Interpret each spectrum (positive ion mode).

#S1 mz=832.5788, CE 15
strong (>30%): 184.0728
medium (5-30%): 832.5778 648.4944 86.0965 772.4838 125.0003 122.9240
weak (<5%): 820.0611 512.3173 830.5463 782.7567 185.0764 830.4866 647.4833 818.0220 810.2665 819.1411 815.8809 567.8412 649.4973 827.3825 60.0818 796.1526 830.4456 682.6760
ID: Ion formula C48H83NO8P+; adduct and structure open. Likely class: Glycerophospholipids. Retention 13.4 min.
Peak assignments: m/z 86.0965 C5H12N+; m/z 125.0003 C2H6O4P+; m/z 184.0728 C9H12O4+•

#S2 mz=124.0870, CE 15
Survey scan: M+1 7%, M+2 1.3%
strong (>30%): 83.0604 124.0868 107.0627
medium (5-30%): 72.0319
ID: Ion formula C6H10N3+; adduct and structure open. Retention 13.2 min.
Peak assignments: m/z 83.0604 C4H7N2+ (loss of C2H3N); m/z 124.0868 C6H10N3+ precursor

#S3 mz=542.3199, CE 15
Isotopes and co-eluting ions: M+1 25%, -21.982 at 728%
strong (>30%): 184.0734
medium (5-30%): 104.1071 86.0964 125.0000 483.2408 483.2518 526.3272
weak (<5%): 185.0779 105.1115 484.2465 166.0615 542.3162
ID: Ion formula C26H50NNaO7P+; adduct and structure open. Another ion of the same compound would help confirm this. Retention 8.7 min.
Peak assignments: m/z 86.0964 C5H12N+; m/z 104.1071 C5H14NO+; m/z 483.2518 C23H41NaO7P+ (loss of C3H9N)

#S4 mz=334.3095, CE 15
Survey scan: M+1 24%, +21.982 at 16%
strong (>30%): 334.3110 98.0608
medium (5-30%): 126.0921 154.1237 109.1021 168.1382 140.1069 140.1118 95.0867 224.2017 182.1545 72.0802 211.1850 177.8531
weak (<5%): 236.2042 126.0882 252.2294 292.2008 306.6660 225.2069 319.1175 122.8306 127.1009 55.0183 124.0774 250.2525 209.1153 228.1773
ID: Ion formula C22H40NO+; adduct and structure open. Likely class: Pyrrolidines. Retention 10.3 min.
Peak assignments: m/z 55.0183 C3H3O+; m/z 72.0802 C4H10N+; m/z 95.0867 C7H11+; m/z 98.0608 C5H8NO+; m/z 109.1021 C8H13+; m/z 126.0921 C7H12NO+; m/z 140.1069 C8H14NO+ (loss of C14H26); m/z 154.1237 C9H16NO+ (loss of C13H24); m/z 168.1382 C10H18NO+ (loss of C12H22); m/z 182.1545 C11H20NO+ (loss of C11H20); m/z 224.2017 C14H26NO+ (loss of C8H14); m/z 334.3110 C22H40NO+ precursor

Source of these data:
Mass spectrometer: Waters SYNAPT G2-S
